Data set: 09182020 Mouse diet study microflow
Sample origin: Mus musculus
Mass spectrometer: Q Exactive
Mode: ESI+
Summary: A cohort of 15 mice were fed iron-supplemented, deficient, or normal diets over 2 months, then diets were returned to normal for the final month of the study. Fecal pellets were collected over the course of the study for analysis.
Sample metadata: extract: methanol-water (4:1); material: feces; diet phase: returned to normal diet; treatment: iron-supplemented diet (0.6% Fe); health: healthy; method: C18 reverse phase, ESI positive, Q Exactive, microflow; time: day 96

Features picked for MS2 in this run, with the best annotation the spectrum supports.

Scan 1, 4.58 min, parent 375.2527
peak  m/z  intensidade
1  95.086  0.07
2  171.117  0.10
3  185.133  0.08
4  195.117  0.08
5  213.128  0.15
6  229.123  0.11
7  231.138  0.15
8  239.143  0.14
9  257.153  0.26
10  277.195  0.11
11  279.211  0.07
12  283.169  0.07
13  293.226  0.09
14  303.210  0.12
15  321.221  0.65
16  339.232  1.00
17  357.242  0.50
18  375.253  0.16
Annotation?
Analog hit: a known compound | CC(C=CC(=O)O)C1CCC2C3C(O)C(O)C4CC(O)CCC4(C)C3CCC12C | [M+H-H2O]+ | delta -14.0157 | -CH2. Ion formula C23H35O4+. The scaffold is a hypothesis.
Peak assignments: m/z 171.117 C13H15+; m/z 185.133 C14H17+; m/z 195.117 C15H15+; m/z 213.128 C15H17O+; m/z 229.123 C15H17O2+; m/z 231.138 C15H19O2+; m/z 257.153 C17H21O2+; m/z 277.195 C21H25+ loss of C2H10O4; m/z 279.211 C21H27+ loss of C2H8O4; m/z 293.226 C22H29+ loss of CH6O4; m/z 303.210 C23H27+ loss of H8O4; m/z 321.221 C23H29O+ loss of 3 H2O; m/z 339.232 C23H31O2+ loss of 2 H2O; m/z 357.242 C23H33O3+ loss of H2O; m/z 375.253 C23H35O4+ precursor

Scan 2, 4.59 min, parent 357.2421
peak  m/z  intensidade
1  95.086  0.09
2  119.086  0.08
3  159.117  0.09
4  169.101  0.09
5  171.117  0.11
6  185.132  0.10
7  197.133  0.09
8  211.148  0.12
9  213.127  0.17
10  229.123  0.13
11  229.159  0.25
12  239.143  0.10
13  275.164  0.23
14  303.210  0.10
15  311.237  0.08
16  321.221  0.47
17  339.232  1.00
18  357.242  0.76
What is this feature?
Ion formula C23H33O3+; adduct and structure open. Likely class: Steroids and steroid derivatives. (p = 1.00).
Peak assignments: m/z 95.086 C7H11+; m/z 119.086 C9H11+; m/z 159.117 C12H15+; m/z 169.101 C13H13+; m/z 171.117 C13H15+; m/z 185.132 C14H17+; m/z 197.133 C15H17+; m/z 211.148 C16H19+; m/z 213.127 C15H17O+; m/z 229.123 C15H17O2+; m/z 229.159 C16H21O+; m/z 239.143 C17H19O+; m/z 275.164 C17H23O3+ loss of C6H10; m/z 303.210 C23H27+ loss of 3 H2O; m/z 311.237 C22H31O+ loss of CH2O2; m/z 321.221 C23H29O+ loss of 2 H2O; m/z 339.232 C23H31O2+ loss of H2O; m/z 357.242 C23H33O3+ precursor

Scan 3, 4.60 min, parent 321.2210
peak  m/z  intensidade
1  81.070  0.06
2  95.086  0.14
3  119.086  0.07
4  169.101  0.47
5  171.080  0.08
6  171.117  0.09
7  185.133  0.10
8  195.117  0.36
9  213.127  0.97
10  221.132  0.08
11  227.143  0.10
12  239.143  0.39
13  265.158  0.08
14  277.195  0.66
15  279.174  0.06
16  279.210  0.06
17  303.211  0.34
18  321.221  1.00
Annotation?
Ion formula probably C23H29O+. (p = 0.75).
Peak assignments: m/z 81.070 C6H9+; m/z 95.086 C7H11+; m/z 119.086 C9H11+; m/z 169.101 C13H13+; m/z 171.080 C12H11O+; m/z 171.117 C13H15+; m/z 185.133 C14H17+; m/z 195.117 C15H15+; m/z 213.127 C15H17O+; m/z 221.132 C17H17+; m/z 227.143 C16H19O+ loss of C7H10; m/z 239.143 C17H19O+ loss of C6H10; m/z 265.158 C19H21O+ loss of C4H8; m/z 277.195 C21H25+ loss of C2H4O; m/z 279.174 C20H23O+ loss of C3H6; m/z 279.210 C21H27+ loss of C2H2O; m/z 303.211 C23H27+ loss of H2O; m/z 321.221 C23H29O+ precursor

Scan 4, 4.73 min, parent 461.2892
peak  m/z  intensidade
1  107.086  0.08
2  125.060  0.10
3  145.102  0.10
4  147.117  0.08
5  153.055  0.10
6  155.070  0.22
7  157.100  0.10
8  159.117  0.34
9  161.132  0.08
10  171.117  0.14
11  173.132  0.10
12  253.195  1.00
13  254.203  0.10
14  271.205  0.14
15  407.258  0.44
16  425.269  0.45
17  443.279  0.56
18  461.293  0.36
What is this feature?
Ion formula C27H41O6+; adduct and structure open. (p = 0.99).
Peak assignments: m/z 107.086 C8H11+; m/z 125.060 C7H9O2+; m/z 145.102 C11H13+; m/z 147.117 C11H15+; m/z 153.055 C8H9O3+; m/z 155.070 C8H11O3+; m/z 157.100 C12H13+; m/z 159.117 C12H15+; m/z 161.132 C12H17+; m/z 171.117 C13H15+; m/z 173.132 C13H17+; m/z 253.195 C19H25+; m/z 271.205 C19H27O+; m/z 407.258 C27H35O3+ loss of 3 H2O; m/z 425.269 C27H37O4+ loss of 2 H2O; m/z 443.279 C27H39O5+ loss of H2O; m/z 461.293 C27H41O6+ precursor

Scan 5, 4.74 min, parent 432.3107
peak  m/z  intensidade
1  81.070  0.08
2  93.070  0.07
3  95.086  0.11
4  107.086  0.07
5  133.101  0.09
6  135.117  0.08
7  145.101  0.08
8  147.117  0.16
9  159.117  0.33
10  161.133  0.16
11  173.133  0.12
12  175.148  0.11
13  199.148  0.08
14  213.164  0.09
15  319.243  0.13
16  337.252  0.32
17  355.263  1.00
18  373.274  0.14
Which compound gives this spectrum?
Ion formula C26H42NO4+; adduct and structure open. (p = 0.97).
Peak assignments: m/z 81.070 C6H9+; m/z 93.070 C7H9+; m/z 95.086 C7H11+; m/z 107.086 C8H11+; m/z 133.101 C10H13+; m/z 135.117 C10H15+; m/z 145.101 C11H13+; m/z 147.117 C11H15+; m/z 159.117 C12H15+; m/z 161.133 C12H17+; m/z 173.133 C13H17+; m/z 175.148 C13H19+; m/z 199.148 C15H19+; m/z 213.164 C16H21+; m/z 319.243 C24H31+; m/z 337.252 C24H33O+ loss of C2H9NO3; m/z 355.263 C24H35O2+ loss of C2H7NO2; m/z 373.274 C24H37O3+ loss of C2H5NO

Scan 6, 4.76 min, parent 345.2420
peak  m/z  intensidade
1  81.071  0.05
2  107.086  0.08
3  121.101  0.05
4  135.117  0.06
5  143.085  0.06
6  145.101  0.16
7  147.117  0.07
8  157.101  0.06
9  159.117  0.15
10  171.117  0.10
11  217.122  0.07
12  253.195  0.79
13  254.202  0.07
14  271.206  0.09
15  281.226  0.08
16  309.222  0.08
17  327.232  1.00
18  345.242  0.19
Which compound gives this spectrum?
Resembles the [M+H]+ spectrum of androstanedione (CC12CCC3C(CCC4CC(=O)CCC43C)C1CCC2=O, m/z 289.2162); the precursor differs by +C3H4O. Ion C22H33O3+, neutral C22H32O3. The scaffold is a hypothesis.
Peak assignments: m/z 81.071 C6H9+; m/z 107.086 C8H11+; m/z 135.117 C10H15+; m/z 145.101 C11H13+; m/z 147.117 C11H15+; m/z 157.101 C12H13+; m/z 159.117 C12H15+; m/z 171.117 C13H15+; m/z 217.122 C14H17O2+; m/z 253.195 C19H25+ loss of C3H8O3; m/z 271.206 C19H27O+ loss of C3H6O2; m/z 309.222 C22H29O+ loss of 2 H2O; m/z 327.232 C22H31O2+ loss of H2O; m/z 345.242 C22H33O3+ precursor

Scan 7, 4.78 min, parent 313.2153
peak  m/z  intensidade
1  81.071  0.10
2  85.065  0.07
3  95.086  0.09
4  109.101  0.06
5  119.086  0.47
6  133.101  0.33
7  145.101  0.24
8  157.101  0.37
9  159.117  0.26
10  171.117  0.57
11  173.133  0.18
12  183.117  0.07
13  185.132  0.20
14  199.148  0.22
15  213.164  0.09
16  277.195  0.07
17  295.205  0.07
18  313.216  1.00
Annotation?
Ion formula probably C21H29O2+. (p = 0.81).
Peak assignments: m/z 81.071 C6H9+; m/z 85.065 C5H9O+; m/z 95.086 C7H11+; m/z 109.101 C8H13+; m/z 119.086 C9H11+; m/z 133.101 C10H13+; m/z 145.101 C11H13+; m/z 157.101 C12H13+; m/z 159.117 C12H15+; m/z 171.117 C13H15+; m/z 173.133 C13H17+; m/z 183.117 C14H15+; m/z 185.132 C14H17+; m/z 199.148 C15H19+; m/z 213.164 C16H21+; m/z 277.195 C21H25+ loss of 2 H2O; m/z 295.205 C21H27O+ loss of H2O; m/z 313.216 C21H29O2+ precursor

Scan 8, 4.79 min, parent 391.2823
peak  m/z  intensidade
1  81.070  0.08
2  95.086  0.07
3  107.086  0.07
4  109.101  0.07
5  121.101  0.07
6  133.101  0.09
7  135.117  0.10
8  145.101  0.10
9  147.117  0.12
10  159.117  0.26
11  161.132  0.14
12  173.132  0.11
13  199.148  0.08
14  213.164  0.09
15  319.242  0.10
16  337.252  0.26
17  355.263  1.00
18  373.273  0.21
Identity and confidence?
Ion C24H39O4+, likely [M+H]+ of C24H38O4; structure open. (p = 0.80).
Peak assignments: m/z 81.070 C6H9+; m/z 95.086 C7H11+; m/z 107.086 C8H11+; m/z 109.101 C8H13+; m/z 133.101 C10H13+; m/z 135.117 C10H15+; m/z 145.101 C11H13+; m/z 147.117 C11H15+; m/z 159.117 C12H15+; m/z 161.132 C12H17+; m/z 173.132 C13H17+; m/z 199.148 C15H19+; m/z 213.164 C16H21+; m/z 319.242 C24H31+ loss of H8O4; m/z 337.252 C24H33O+ loss of 3 H2O; m/z 355.263 C24H35O2+ loss of 2 H2O; m/z 373.273 C24H37O3+ loss of H2O
Structure candidates for C24H38O4 [M+H]+, most likely first: CC(CCC(=O)O)C1CCC2C3CC(=O)C4CC(O)CCC4(C)C3CCC12C (9%); 3beta,7beta-Dihydroxychol-5-en-24-oic Acid, CC(CCC(=O)O)C1CCC2C3C(O)C=C4CC(O)CCC4(C)C3CCC12C (5%); not listed (86%)

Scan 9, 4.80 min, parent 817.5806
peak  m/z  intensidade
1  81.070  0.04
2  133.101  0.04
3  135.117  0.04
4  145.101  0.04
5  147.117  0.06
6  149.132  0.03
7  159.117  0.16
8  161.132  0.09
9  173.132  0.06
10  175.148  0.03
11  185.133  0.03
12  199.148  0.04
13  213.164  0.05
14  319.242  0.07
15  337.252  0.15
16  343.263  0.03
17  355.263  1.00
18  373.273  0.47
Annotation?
Ion formula C48H81O10+; adduct and structure open. Likely class: Steroids and steroid derivatives. (p = 1.00).
Peak assignments: m/z 81.070 C6H9+; m/z 135.117 C10H15+; m/z 145.101 C11H13+; m/z 147.117 C11H15+; m/z 159.117 C12H15+; m/z 161.132 C12H17+; m/z 173.132 C13H17+; m/z 199.148 C15H19+; m/z 213.164 C16H21+; m/z 319.242 C24H31+; m/z 337.252 C24H33O+; m/z 355.263 C24H35O2+; m/z 373.273 C24H37O3+
Structure candidates for C24H40O5 [2M+H]+, most likely first: Muricholic acid, CC(CCC(=O)O)C1CCC2C3C(O)C(O)C4CC(O)CCC4(C)C3CCC12C (30%); not listed (70%)

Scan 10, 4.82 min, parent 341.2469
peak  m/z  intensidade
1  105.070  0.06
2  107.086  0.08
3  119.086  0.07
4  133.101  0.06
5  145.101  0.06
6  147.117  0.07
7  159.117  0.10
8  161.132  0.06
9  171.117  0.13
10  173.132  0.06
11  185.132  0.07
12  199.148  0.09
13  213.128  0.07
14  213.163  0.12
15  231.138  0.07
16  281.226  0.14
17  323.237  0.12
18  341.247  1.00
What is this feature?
Ion formula C23H33O2+; adduct and structure open. (p = 1.00).
Peak assignments: m/z 105.070 C8H9+; m/z 107.086 C8H11+; m/z 119.086 C9H11+; m/z 133.101 C10H13+; m/z 145.101 C11H13+; m/z 147.117 C11H15+; m/z 159.117 C12H15+; m/z 161.132 C12H17+; m/z 171.117 C13H15+; m/z 173.132 C13H17+; m/z 185.132 C14H17+; m/z 199.148 C15H19+; m/z 213.128 C15H17O+; m/z 213.163 C16H21+; m/z 231.138 C15H19O2+; m/z 281.226 C21H29+ loss of C2H4O2; m/z 323.237 C23H31O+ loss of H2O; m/z 341.247 C23H33O2+ precursor

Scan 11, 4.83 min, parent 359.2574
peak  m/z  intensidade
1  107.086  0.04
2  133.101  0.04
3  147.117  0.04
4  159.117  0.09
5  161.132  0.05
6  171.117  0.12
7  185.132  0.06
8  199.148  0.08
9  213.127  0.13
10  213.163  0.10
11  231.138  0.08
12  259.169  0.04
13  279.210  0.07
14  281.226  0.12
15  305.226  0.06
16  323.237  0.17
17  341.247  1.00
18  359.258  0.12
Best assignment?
Ion formula C23H35O3+; adduct and structure open. Likely class: Steroids and steroid derivatives. (p = 1.00).
Peak assignments: m/z 107.086 C8H11+; m/z 133.101 C10H13+; m/z 147.117 C11H15+; m/z 159.117 C12H15+; m/z 161.132 C12H17+; m/z 171.117 C13H15+; m/z 185.132 C14H17+; m/z 199.148 C15H19+; m/z 213.127 C15H17O+; m/z 213.163 C16H21+; m/z 231.138 C15H19O2+; m/z 279.210 C21H27+ loss of C2H8O3; m/z 281.226 C21H29+ loss of C2H6O3; m/z 305.226 C23H29+ loss of 3 H2O; m/z 323.237 C23H31O+ loss of 2 H2O; m/z 341.247 C23H33O2+ loss of H2O; m/z 359.258 C23H35O3+ precursor

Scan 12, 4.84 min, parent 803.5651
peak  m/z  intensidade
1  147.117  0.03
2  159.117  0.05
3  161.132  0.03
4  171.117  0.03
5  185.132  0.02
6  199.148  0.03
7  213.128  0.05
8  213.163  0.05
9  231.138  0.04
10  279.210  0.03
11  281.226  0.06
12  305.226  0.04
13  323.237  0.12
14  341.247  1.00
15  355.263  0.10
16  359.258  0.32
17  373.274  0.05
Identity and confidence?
No confident match or formula.

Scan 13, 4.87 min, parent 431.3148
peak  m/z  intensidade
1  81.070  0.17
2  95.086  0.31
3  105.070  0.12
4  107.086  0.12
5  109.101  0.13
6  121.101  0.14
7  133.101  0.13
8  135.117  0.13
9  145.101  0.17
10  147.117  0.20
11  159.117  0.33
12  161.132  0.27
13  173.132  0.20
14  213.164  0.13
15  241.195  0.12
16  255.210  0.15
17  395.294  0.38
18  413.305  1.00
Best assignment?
Ion formula C27H43O4+; adduct and structure open. (p = 1.00).
Peak assignments: m/z 81.070 C6H9+; m/z 95.086 C7H11+; m/z 105.070 C8H9+; m/z 107.086 C8H11+; m/z 109.101 C8H13+; m/z 133.101 C10H13+; m/z 135.117 C10H15+; m/z 145.101 C11H13+; m/z 147.117 C11H15+; m/z 159.117 C12H15+; m/z 161.132 C12H17+; m/z 173.132 C13H17+; m/z 213.164 C16H21+; m/z 241.195 C18H25+; m/z 255.210 C19H27+; m/z 395.294 C27H39O2+ loss of 2 H2O; m/z 413.305 C27H41O3+ loss of H2O

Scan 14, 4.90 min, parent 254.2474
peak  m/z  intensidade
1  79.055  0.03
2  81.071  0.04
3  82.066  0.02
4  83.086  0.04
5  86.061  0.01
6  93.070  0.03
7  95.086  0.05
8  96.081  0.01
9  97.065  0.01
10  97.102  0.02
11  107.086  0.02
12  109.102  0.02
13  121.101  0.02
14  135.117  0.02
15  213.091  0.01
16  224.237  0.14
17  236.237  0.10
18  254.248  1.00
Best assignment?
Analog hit: SPB 17:1;O2 | [M+H-H2O]+ | delta -14.0157 | -CH2. That gives C16H32NO+. The scaffold is a hypothesis.
Peak assignments: m/z 79.055 C6H7+; m/z 81.071 C6H9+; m/z 83.086 C6H11+; m/z 93.070 C7H9+; m/z 95.086 C7H11+; m/z 97.102 C7H13+; m/z 107.086 C8H11+; m/z 109.102 C8H13+; m/z 135.117 C10H15+; m/z 224.237 C15H30N+ loss of CH2O; m/z 236.237 C16H30N+ loss of H2O; m/z 254.248 C16H32NO+ precursor

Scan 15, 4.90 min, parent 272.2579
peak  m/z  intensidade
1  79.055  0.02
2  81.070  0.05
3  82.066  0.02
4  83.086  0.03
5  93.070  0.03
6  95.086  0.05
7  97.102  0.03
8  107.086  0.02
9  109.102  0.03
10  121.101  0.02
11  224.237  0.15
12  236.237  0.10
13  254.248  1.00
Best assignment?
Ion C16H34NO2+, likely [M+H]+ of C16H33NO2; structure open. (p = 0.99).
Peak assignments: m/z 81.070 C6H9+; m/z 95.086 C7H11+; m/z 224.237 C15H30N+ loss of CH4O2; m/z 236.237 C16H30N+ loss of 2 H2O; m/z 254.248 C16H32NO+ loss of H2O

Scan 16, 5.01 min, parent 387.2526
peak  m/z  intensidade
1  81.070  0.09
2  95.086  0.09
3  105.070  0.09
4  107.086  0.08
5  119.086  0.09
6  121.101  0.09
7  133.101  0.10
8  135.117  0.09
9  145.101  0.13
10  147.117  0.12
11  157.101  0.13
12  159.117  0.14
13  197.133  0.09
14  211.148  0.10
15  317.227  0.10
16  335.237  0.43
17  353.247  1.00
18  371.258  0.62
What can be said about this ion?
Level 3: related to the [M+H]+ ion of a known compound, CC(CCC(=O)O)C1CCC2C3C(=O)CC4CC(=O)CCC4(C)C3CCC12C, with -H2 (-2.0157 Da). So [M+H]+ of C24H34O4. Most simply two fewer hydrogens (one more ring or double bond), position undetermined. The link is tentative.
Peak assignments: m/z 81.070 C6H9+; m/z 95.086 C7H11+; m/z 105.070 C8H9+; m/z 107.086 C8H11+; m/z 119.086 C9H11+; m/z 133.101 C10H13+; m/z 135.117 C10H15+; m/z 145.101 C11H13+; m/z 147.117 C11H15+; m/z 157.101 C12H13+; m/z 159.117 C12H15+; m/z 197.133 C15H17+; m/z 211.148 C16H19+

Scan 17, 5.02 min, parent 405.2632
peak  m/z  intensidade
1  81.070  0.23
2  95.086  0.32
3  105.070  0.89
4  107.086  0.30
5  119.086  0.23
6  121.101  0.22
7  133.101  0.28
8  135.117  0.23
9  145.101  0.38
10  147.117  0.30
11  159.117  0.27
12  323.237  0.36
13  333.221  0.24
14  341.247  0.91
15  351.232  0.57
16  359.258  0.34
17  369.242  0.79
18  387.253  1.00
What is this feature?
Level 3: related to the [M+H]+ ion of 12-Ketolithocholic acid, CC(CCC(=O)O)C1CCC2C3CCC4CC(O)CCC4(C)C3CC(=O)C12C, with +O -H2 (+13.9793 Da). That gives C24H36O5 ([M+H]+). The formula is firmer than the structure.
Peak assignments: m/z 81.070 C6H9+; m/z 95.086 C7H11+; m/z 105.070 C8H9+; m/z 107.086 C8H11+; m/z 119.086 C9H11+; m/z 133.101 C10H13+; m/z 135.117 C10H15+; m/z 145.101 C11H13+; m/z 147.117 C11H15+; m/z 159.117 C12H15+; m/z 323.237 C23H31O+ loss of CH6O4; m/z 333.221 C24H29O+ loss of H8O4; m/z 341.247 C23H33O2+ loss of CH2O2 + H2O; m/z 351.232 C24H31O2+ loss of 3 H2O; m/z 369.242 C24H33O3+ loss of 2 H2O; m/z 387.253 C24H35O4+ loss of H2O

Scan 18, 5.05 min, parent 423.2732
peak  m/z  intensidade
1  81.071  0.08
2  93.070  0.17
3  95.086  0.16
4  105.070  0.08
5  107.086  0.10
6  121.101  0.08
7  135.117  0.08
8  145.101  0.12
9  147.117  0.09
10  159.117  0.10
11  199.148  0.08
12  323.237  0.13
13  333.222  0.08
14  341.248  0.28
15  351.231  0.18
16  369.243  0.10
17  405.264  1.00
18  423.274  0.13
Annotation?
Ion C24H39O6+, likely [M+H]+ of C24H38O6; structure open. (p = 0.94).
Peak assignments: m/z 81.071 C6H9+; m/z 93.070 C7H9+; m/z 95.086 C7H11+; m/z 105.070 C8H9+; m/z 107.086 C8H11+; m/z 135.117 C10H15+; m/z 145.101 C11H13+; m/z 147.117 C11H15+; m/z 159.117 C12H15+; m/z 199.148 C15H19+; m/z 323.237 C23H31O+; m/z 333.222 C24H29O+ loss of H10O5; m/z 341.248 C23H33O2+ loss of CH6O4; m/z 351.231 C24H31O2+ loss of H8O4; m/z 369.243 C24H33O3+ loss of 3 H2O; m/z 405.264 C24H37O5+ loss of H2O; m/z 423.274 C24H39O6+ precursor

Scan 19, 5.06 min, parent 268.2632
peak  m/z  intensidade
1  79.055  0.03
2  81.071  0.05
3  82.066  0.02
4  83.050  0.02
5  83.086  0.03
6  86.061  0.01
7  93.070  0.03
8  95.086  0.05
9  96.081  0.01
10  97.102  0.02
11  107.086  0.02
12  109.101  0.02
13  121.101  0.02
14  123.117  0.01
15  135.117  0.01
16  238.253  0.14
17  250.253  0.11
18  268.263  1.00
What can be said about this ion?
Ion formula C17H34NO+; adduct and structure open. (p = 1.00).
Peak assignments: m/z 79.055 C6H7+; m/z 81.071 C6H9+; m/z 82.066 C5H8N+; m/z 83.050 C5H7O+; m/z 83.086 C6H11+; m/z 86.061 C4H8NO+; m/z 93.070 C7H9+; m/z 95.086 C7H11+; m/z 96.081 C6H10N+; m/z 97.102 C7H13+; m/z 107.086 C8H11+; m/z 109.101 C8H13+; m/z 123.117 C9H15+; m/z 135.117 C10H15+; m/z 238.253 C16H32N+ loss of CH2O; m/z 250.253 C17H32N+ loss of H2O; m/z 268.263 C17H34NO+ precursor

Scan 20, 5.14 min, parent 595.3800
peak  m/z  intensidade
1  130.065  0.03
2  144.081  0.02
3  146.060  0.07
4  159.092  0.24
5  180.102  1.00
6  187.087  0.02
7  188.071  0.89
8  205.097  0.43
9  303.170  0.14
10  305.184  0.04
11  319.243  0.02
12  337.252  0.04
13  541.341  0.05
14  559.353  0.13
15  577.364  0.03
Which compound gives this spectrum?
Unknown.

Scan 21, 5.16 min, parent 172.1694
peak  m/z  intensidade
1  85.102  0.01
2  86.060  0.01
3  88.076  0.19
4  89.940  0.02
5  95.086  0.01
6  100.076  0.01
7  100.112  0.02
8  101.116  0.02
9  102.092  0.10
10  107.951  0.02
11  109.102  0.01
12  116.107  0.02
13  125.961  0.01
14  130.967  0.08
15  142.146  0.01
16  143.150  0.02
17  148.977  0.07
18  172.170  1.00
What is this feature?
Ion C10H22NO+, likely [M+H]+ of C10H21NO; structure open. (p = 0.99).
Peak assignments: m/z 88.076 C4H10NO+ loss of C6H12; m/z 100.076 C5H10NO+ loss of C5H12; m/z 100.112 C6H14N+ loss of C4H8O; m/z 102.092 C5H12NO+ loss of C5H10; m/z 109.102 C8H13+ loss of C2H9NO; m/z 116.107 C6H14NO+ loss of C4H8; m/z 172.170 C10H22NO+ precursor
Structure candidates for C10H21NO [M+H]+, most likely first: Decanamide, CCCCCCCCCC(N)=O (12%); N,N-Dimethyloctanamide, CCCCCCCC(=O)N(C)C (7%); not listed (81%)

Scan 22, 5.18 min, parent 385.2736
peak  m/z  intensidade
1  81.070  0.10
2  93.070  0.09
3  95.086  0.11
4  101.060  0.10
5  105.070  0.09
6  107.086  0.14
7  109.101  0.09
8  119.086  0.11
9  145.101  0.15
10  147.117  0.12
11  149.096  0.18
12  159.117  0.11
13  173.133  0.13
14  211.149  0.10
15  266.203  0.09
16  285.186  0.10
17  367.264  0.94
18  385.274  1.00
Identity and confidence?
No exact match. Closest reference: Muricholic acid, CC(CCC(=O)O)C1CCC2C3C(O)C(O)C4CC(O)CCC4(C)C3CCC12C ([M+H-2H2O]+ 373.2737), shifted by +12.0000 (+C). Ion formula C25H37O3+. The link is tentative.
Peak assignments: m/z 81.070 C6H9+; m/z 93.070 C7H9+; m/z 95.086 C7H11+; m/z 101.060 C5H9O2+; m/z 105.070 C8H9+; m/z 107.086 C8H11+; m/z 109.101 C8H13+; m/z 119.086 C9H11+; m/z 145.101 C11H13+; m/z 147.117 C11H15+; m/z 159.117 C12H15+; m/z 173.133 C13H17+; m/z 211.149 C16H19+; m/z 367.264 C25H35O2+ loss of H2O; m/z 385.274 C25H37O3+ precursor

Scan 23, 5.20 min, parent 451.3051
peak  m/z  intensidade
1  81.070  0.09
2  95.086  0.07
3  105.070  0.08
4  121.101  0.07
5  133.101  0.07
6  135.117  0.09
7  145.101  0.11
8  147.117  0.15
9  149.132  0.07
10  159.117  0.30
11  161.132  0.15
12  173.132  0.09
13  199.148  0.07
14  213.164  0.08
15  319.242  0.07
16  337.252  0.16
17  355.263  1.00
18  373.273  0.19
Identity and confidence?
Ion formula C26H43O6+; adduct and structure open. Likely class: Steroids and steroid derivatives. (p = 0.99).
Peak assignments: m/z 81.070 C6H9+; m/z 95.086 C7H11+; m/z 105.070 C8H9+; m/z 133.101 C10H13+; m/z 135.117 C10H15+; m/z 145.101 C11H13+; m/z 147.117 C11H15+; m/z 149.132 C11H17+; m/z 159.117 C12H15+; m/z 161.132 C12H17+; m/z 173.132 C13H17+; m/z 199.148 C15H19+; m/z 213.164 C16H21+; m/z 319.242 C24H31+; m/z 337.252 C24H33O+; m/z 355.263 C24H35O2+ loss of C2H8O4; m/z 373.273 C24H37O3+ loss of C2H6O3

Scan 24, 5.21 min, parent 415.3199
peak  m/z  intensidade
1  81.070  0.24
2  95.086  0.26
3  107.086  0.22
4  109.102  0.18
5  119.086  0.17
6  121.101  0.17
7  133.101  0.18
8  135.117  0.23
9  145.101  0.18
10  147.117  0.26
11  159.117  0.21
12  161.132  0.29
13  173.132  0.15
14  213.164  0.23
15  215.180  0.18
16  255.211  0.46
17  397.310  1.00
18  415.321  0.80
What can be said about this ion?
Ion formula C27H43O3+; adduct and structure open. Likely class: Steroids and steroid derivatives. (p = 1.00).
Peak assignments: m/z 81.070 C6H9+; m/z 95.086 C7H11+; m/z 107.086 C8H11+; m/z 109.102 C8H13+; m/z 119.086 C9H11+; m/z 133.101 C10H13+; m/z 135.117 C10H15+; m/z 145.101 C11H13+; m/z 147.117 C11H15+; m/z 159.117 C12H15+; m/z 161.132 C12H17+; m/z 173.132 C13H17+; m/z 213.164 C16H21+; m/z 215.180 C16H23+; m/z 255.211 C19H27+; m/z 397.310 C27H41O2+ loss of H2O; m/z 415.321 C27H43O3+ precursor

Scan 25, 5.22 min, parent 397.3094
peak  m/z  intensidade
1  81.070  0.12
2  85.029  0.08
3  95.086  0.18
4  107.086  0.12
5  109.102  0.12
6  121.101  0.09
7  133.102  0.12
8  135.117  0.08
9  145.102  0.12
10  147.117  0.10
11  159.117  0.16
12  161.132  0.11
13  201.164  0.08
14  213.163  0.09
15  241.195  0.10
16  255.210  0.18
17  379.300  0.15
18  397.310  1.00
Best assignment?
Ion formula C27H41O2+; adduct and structure open. Likely class: Steroids and steroid derivatives. (p = 1.00).
Peak assignments: m/z 81.070 C6H9+; m/z 85.029 C4H5O2+; m/z 95.086 C7H11+; m/z 107.086 C8H11+; m/z 109.102 C8H13+; m/z 133.102 C10H13+; m/z 135.117 C10H15+; m/z 145.102 C11H13+; m/z 147.117 C11H15+; m/z 159.117 C12H15+; m/z 161.132 C12H17+; m/z 201.164 C15H21+; m/z 213.163 C16H21+; m/z 241.195 C18H25+; m/z 255.210 C19H27+; m/z 379.300 C27H39O+ loss of H2O; m/z 397.310 C27H41O2+ precursor

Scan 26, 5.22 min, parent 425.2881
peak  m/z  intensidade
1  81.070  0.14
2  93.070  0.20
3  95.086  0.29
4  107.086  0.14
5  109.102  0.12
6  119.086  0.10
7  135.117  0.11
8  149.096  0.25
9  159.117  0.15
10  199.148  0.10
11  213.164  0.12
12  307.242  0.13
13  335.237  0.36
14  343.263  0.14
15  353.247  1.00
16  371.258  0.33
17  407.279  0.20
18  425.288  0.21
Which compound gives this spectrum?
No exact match. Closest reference: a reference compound, CC(CCC(=O)O)C1CCC2C3C(=O)C(O)C4CC(O)CCC4(C)C3CCC12C ([M+H]+ 407.2792), shifted by +18.0106 (+H2O). Ion formula C24H41O6+. Probably water added: a hydrated form, or a less dehydrated ion of the same compound; the site is not known. The scaffold is a hypothesis.
Peak assignments: m/z 81.070 C6H9+; m/z 93.070 C7H9+; m/z 95.086 C7H11+; m/z 107.086 C8H11+; m/z 109.102 C8H13+; m/z 119.086 C9H11+; m/z 135.117 C10H15+; m/z 149.096 C10H13O+; m/z 159.117 C12H15+; m/z 199.148 C15H19+; m/z 307.242 C23H31+; m/z 335.237 C24H31O+ loss of H10O5; m/z 343.263 C23H35O2+ loss of CH6O4; m/z 353.247 C24H33O2+ loss of H8O4; m/z 371.258 C24H35O3+ loss of 3 H2O; m/z 407.279 C24H39O5+ loss of H2O; m/z 425.288 C24H41O6+ precursor

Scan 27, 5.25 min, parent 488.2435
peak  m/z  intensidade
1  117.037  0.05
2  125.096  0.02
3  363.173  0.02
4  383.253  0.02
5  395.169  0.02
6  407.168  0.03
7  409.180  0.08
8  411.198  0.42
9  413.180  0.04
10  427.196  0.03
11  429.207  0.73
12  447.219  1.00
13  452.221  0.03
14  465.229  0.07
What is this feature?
Unassigned.

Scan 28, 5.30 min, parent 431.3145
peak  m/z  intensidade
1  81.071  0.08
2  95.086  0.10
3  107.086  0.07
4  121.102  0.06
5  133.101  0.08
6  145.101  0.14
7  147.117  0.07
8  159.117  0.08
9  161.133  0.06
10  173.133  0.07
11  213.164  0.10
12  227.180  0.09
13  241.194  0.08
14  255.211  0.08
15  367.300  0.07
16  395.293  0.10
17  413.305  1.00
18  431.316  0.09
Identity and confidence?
Ion formula C27H43O4+; adduct and structure open. (p = 1.00).
Peak assignments: m/z 81.071 C6H9+; m/z 95.086 C7H11+; m/z 107.086 C8H11+; m/z 133.101 C10H13+; m/z 145.101 C11H13+; m/z 147.117 C11H15+; m/z 159.117 C12H15+; m/z 161.133 C12H17+; m/z 173.133 C13H17+; m/z 213.164 C16H21+; m/z 227.180 C17H23+; m/z 241.194 C18H25+; m/z 255.211 C19H27+; m/z 367.300 C26H39O+ loss of CH2O2 + H2O; m/z 413.305 C27H41O3+ loss of H2O; m/z 431.316 C27H43O4+ precursor

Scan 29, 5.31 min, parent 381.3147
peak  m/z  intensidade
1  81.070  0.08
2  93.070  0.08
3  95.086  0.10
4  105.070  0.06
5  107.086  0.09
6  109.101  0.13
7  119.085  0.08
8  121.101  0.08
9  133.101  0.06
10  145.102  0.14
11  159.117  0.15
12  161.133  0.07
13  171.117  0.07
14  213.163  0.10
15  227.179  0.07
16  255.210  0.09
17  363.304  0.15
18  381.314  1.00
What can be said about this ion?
Ion formula C27H41O+; adduct and structure open. May be an in-source fragment. (p = 1.00).
Peak assignments: m/z 81.070 C6H9+; m/z 93.070 C7H9+; m/z 95.086 C7H11+; m/z 105.070 C8H9+; m/z 107.086 C8H11+; m/z 109.101 C8H13+; m/z 119.085 C9H11+; m/z 133.101 C10H13+; m/z 145.102 C11H13+; m/z 159.117 C12H15+; m/z 161.133 C12H17+; m/z 171.117 C13H15+; m/z 213.163 C16H21+; m/z 227.179 C17H23+; m/z 363.304 C27H39+ loss of H2O; m/z 381.314 C27H41O+ precursor
